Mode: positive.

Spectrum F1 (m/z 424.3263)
157.122 100 C9H17O2+
115.075 31 C6H11O2+
117.091 13 C6H13O2+
175.133 6 C9H19O3+
215.164 6 C12H23O3+
101.096 6 C6H13O+
158.126 4
407.300 4
233.175 2
Identity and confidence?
Ion C21H46NO7+, likely [M+NH4]+ of C21H42O7; structure open. Class: Organooxygen compounds. (p = 0.99). RT = 359 s.
Structure candidates for C21H42O7 [M+NH4]+, most likely first: C=CCOCC(C)OCC(C)OCC(C)OCC(C)OCC(C)OCC(C)O (46%); something else (54%)

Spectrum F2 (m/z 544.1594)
263.070 100 C17H11O3+
435.122 62 C28H19O5+
365.117 61 C25H17O3+
347.106 59 C25H15O2+
375.101 56 C26H15O3+
265.086 56 C17H13O3+
393.112 45 C26H17O4+
417.112 44 C28H17O4+
219.080 36 C16H11O+
361.122 31 C26H17O2+
Annotation?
Ion C30H26NO9+, likely [M+NH4]+ of C30H22O9; structure open. (p = 0.98). RT = 387 s

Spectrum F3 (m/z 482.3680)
157.122 100 C9H17O2+
115.075 34 C6H11O2+
117.091 19 C6H13O2+
433.154 11
465.181 10
175.133 8 C9H19O3+
127.075 8 C7H11O2+
215.164 8 C12H23O3+
239.149 8 C10H23O6+
101.096 6 C6H13O+
What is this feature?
Ion C24H52NO8+, likely [M+NH4]+ of C24H48O8; structure open. Class: Organooxygen compounds. (p = 0.94). RT = 397 s.
Structure candidates for C24H48O8 [M+NH4]+, most likely first: C=CCOCC(C)OCC(C)OCC(C)OCC(C)OCC(C)OCC(C)OCC(C)O (in silico) (17%); something else (83%)

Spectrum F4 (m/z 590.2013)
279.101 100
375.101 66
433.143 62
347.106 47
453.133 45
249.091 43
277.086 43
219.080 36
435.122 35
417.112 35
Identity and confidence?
Unassigned. RT = 398 s

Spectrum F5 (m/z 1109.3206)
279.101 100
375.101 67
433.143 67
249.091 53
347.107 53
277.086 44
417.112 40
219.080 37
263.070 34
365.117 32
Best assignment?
No confident match or formula. RT = 401 s

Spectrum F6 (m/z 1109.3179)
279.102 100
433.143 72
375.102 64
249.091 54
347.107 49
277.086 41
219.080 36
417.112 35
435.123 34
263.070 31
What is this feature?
Unknown. RT = 401 s

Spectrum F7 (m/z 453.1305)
347.107 100 C25H15O2+
375.102 94 C26H15O3+
319.112 80 C24H15O+
291.065 69 C18H11O4+
421.107 65 C27H17O5+
331.112 65 C25H15O+
321.127 60 C24H17O+
377.117 50 C26H17O3+
349.123 38 C25H17O2+
219.080 38 C16H11O+
Annotation?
Ion C28H21O6+, likely [M+H]+ of C28H20O6; structure open. (p = 0.93). RT = 402 s

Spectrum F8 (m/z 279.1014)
279.102 100 C18H15O3+ precursor
203.085 17 C16H11+
218.073 14 C16H10O+•
191.086 14 C15H11+
115.075 10
219.081 9 C16H11O+
264.078 8 C17H12O3+•
220.089 7 C16H12O+•
251.106 7 C17H15O2+
123.080 6
Which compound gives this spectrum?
The ion is C18H15O3+. (p = 1.00). RT = 403 s

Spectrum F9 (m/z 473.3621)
109.101 100 C8H13+
147.117 98 C11H15+
201.164 96 C15H21+
397.310 92 C27H41O2+
159.117 91 C12H15+
175.148 84 C13H19+
187.148 81 C14H19+
205.159 81
161.132 80 C12H17+
149.132 77 C11H17+
What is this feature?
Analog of 22-Hydoxy-2-hopen-1-one (CC(C)(O)C1CCC2(C)C1CCC1(C)C2CCC2C3(C)C(=O)C=CC(C)(C)C3CCC21C); mass difference +31.9898, +O2. (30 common, 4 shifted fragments) Likely C30H48O4, observed as [M+H]+. Treat the relationship as a lead only. RT = 408 s

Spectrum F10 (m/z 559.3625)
133.101 100 C10H13+
173.132 58 C13H17+
121.101 57 C9H13+
175.148 56 C13H19+
185.132 43 C14H17+
187.148 42 C14H19+
299.200 39 C20H27O2+
109.101 38 C8H13+
187.112 37 C13H15O+
147.117 36 C11H15+
Annotation?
The ion is C33H51O7+. (p = 0.99). RT = 411 s

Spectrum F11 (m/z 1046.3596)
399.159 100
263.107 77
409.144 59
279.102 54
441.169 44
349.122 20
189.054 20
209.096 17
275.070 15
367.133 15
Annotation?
No annotation. RT = 412 s

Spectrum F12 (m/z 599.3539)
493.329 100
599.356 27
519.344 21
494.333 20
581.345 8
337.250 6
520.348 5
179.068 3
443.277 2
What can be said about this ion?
Not annotated. RT = 412 s

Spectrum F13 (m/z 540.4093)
157.122 100 C9H17O2+
115.075 43 C6H11O2+
117.091 17 C6H13O2+
279.102 10
175.133 8 C9H19O3+
215.164 8 C12H23O3+
133.101 8 C10H13+
101.096 8 C6H13O+
123.080 7
121.101 7 C9H13+
Identity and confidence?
Ion C27H58NO9+, likely [M+NH4]+ of C27H54O9; structure open. Class: Organooxygen compounds. (p = 0.91). RT = 415 s.
Structure candidates for C27H54O9 [M+NH4]+, most likely first: C=CCOCC(C)OCC(C)OCC(C)OCC(C)OCC(C)OCC(C)OCC(C)OCC(C)O (in silico) (14%); C=CCOC(C)COC(C)COC(C)COC(C)COC(C)COC(C)COC(C)COC(C)CO (in silico) (4%); something else (82%)

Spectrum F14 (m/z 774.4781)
113.060 100 C6H9O2+
417.315 80 C30H41O+
201.076 44 C9H13O5+
155.070 35 C8H11O3+
449.341 31 C31H45O2+
435.326 30 C30H43O2+
199.148 17 C15H19+
217.159 16 C15H21O+
173.132 14 C13H17+
201.164 13 C15H21+
Which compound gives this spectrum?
Ion C43H68NO11+, likely [M+NH4]+ of C43H64O11; structure open. (p = 0.98). RT = 418 s

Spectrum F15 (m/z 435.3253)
435.326 100 C30H43O2+ precursor
417.315 30 C30H41O+
123.080 23
133.101 18 C10H13+
113.060 18 C6H9O2+
147.117 16 C11H15+
121.101 16 C9H13+
115.075 15 C6H11O2+
159.117 15 C12H15+
101.060 13 C5H9O2+
Which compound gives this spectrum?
The ion is C30H43O2+. (p = 1.00) Co-elutes with F14, which gives this ion as a fragment: possibly formed in the source. RT = 418 s

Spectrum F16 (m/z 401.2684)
141.091 100 C8H13O2+
173.132 76 C13H17+
225.112 59 C12H17O4+
133.101 53 C10H13+
121.101 52 C9H13+
111.044 43 C6H7O2+
147.117 34 C11H15+
227.143 32 C16H19O+
199.148 31 C15H19+
125.096 30 C8H13O+
What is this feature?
The ion is C25H37O4+. (p = 1.00). RT = 421 s

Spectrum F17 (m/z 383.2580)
137.096 100 C9H13O+
383.258 91 C25H35O3+ precursor
173.133 87 C13H17+
109.101 81 C8H13+
125.096 60 C8H13O+
121.101 49 C9H13+
227.143 49 C16H19O+
365.247 49 C25H33O2+
163.112 48 C11H15O+
123.080 48
Identity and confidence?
The ion is C25H35O3+. (p = 0.99). RT = 421 s

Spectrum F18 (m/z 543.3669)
301.216 100 C20H29O2+
133.101 68 C10H13+
387.289 51 C25H39O3+
187.148 48 C14H19+
137.096 44 C9H13O+
185.132 43 C14H17+
121.101 36 C9H13+
369.279 36 C25H37O2+
247.169 35 C16H23O2+
127.112 34 C8H15O+
Best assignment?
The ion is C33H51O6+. (p = 0.98). RT = 427 s

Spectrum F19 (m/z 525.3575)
301.216 100 C20H29O2+
187.148 59 C14H19+
121.101 52 C9H13+
123.080 52
185.132 49 C14H17+
149.096 48 C10H13O+
133.101 44 C10H13+
177.091 38 C11H13O2+
247.169 37 C16H23O2+
113.060 35 C6H9O2+
What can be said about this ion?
The ion is C33H49O5+. Another ion of the same compound would help confirm this. (p = 0.96). RT = 427 s

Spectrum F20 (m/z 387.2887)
301.216 100 C20H29O2+
127.112 61 C8H15O+
133.101 59 C10H13+
187.148 49 C14H19+
369.279 45 C25H37O2+
139.112 44 C9H15O+
137.096 42 C9H13O+
387.290 37 C25H39O3+ precursor
109.101 35 C8H13+
123.080 29
Best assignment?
The ion is C25H39O3+. (p = 0.99) Possibly an in-source product of F18. RT = 428 s

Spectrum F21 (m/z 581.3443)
563.334 100 C33H48NaO6+
519.344 78 C32H48NaO4+
493.329 62
581.345 26 C33H50NaO7+ precursor
407.256 21 C25H36NaO3+
564.338 20
520.348 16
179.068 13 C8H12NaO3+
494.332 11
363.266 8 C24H36NaO+
What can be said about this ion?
Ion C33H50NaO7+, likely [M+Na]+ of C33H50O7; structure open. (p = 0.99). RT = 433 s

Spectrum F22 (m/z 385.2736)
173.132 100 C13H17+
127.112 84 C8H15O+
133.101 78 C10H13+
299.200 60 C20H27O2+
199.148 58 C15H19+
121.101 58 C9H13+
109.101 46 C8H13+
187.148 44 C14H19+
185.132 41 C14H17+
227.143 35 C16H19O+
Identity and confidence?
The ion is C25H37O3+. (p = 1.00). RT = 434 s

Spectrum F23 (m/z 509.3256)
187.112 100 C13H15O+
159.117 94 C12H15+
213.127 76 C15H17O+
121.101 67 C9H13+
171.117 67 C13H15+
119.086 62 C9H11+
113.060 60 C6H9O2+
107.085 60 C8H11+
149.096 59 C10H13O+
151.112 54 C10H15O+
Which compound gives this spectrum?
The ion is C32H45O5+. Another ion of the same compound would help confirm this. (p = 0.91). RT = 447 s

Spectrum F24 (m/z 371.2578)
159.117 100 C12H15+
119.086 55 C9H11+
107.086 47 C8H11+
127.112 44 C8H15O+
185.132 39 C14H17+
285.185 34 C19H25O2+
171.117 33 C13H15+
173.132 31 C13H17+
213.127 27 C15H17O+
187.148 26 C14H19+
Which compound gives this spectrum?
The ion is C24H35O3+. (p = 0.99). RT = 447 s

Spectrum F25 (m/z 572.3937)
159.117 100 C12H15+
119.086 66 C9H11+
127.112 56 C8H15O+
213.127 54 C15H17O+
205.122 50 C13H17O2+
107.086 50 C8H11+
187.112 43 C13H15O+
201.164 42 C15H21+
285.185 39 C19H25O2+
121.101 38 C9H13+
Annotation?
The ion is C34H54NO6+. (p = 1.00). RT = 447 s

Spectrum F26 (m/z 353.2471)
353.247 100 C24H33O2+ precursor
267.174 36 C19H23O+
127.112 24 C8H15O+
335.237 20 C24H31O+
121.101 19 C9H13+
213.127 19 C15H17O+
171.117 16 C13H15+
109.101 16 C8H13+
255.211 15 C19H27+
119.086 15 C9H11+
What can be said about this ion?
The ion is C24H33O2+. (p = 1.00). RT = 448 s

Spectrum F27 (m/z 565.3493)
565.350 100 C33H50NaO6+ precursor
409.271 22 C25H38NaO3+
520.348 4
410.275 3
521.352 2
408.259 2
344.196 1
179.068 1 C8H12NaO3+
217.120 1 C12H18NaO2+
547.339 1
What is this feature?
The ion is C33H50NaO6+. Another ion of the same compound would help confirm this. (p = 0.96). RT = 456 s

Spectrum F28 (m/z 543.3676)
301.216 100 C20H29O2+
133.101 76 C10H13+
187.148 59 C14H19+
127.112 59 C8H15O+
137.096 57 C9H13O+
185.132 54 C14H17+
387.290 47 C25H39O3+
121.101 46 C9H13+
173.133 43 C13H17+
139.112 41 C9H15O+
What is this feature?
The ion is C33H51O6+. (p = 0.98). RT = 456 s

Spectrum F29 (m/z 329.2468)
329.247 100 C22H33O2+ precursor
229.195 35 C17H25+
133.101 27 C10H13+
230.203 26 C17H26+•
109.101 26 C8H13+
123.117 23 C9H15+
121.101 22 C9H13+
283.242 21 C21H31+
161.133 20 C12H17+
173.132 17 C13H17+
What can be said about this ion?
The ion is C22H33O2+. (p = 1.00). RT = 457 s

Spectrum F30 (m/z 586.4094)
173.133 100 C13H17+
133.101 81 C10H13+
127.112 70 C8H15O+
121.101 68 C9H13+
227.143 65 C16H19O+
219.138 58 C14H19O2+
299.201 54 C20H27O2+
199.148 43 C15H19+
123.117 43 C9H15+
151.112 41 C10H15O+
Annotation?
The ion is C35H56NO6+. (p = 0.98). RT = 458 s

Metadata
Organism: Streptomyces sp.
MS platform: Q Exactive
Study design: Culture extracts of about 100 Streptomyces strains grown on ISP-2 agar medium were profiled by untargeted LC-MS/MS to expand public MS/MS data on actinomycete natural products. The design is a survey of many strains, with no treatment comparison.
Sample: time: 14 days; material: culture extract; method: C18 reversed phase, positive mode DDA, Q Exactive; extract: methanol; medium: ISP-2 agar
Data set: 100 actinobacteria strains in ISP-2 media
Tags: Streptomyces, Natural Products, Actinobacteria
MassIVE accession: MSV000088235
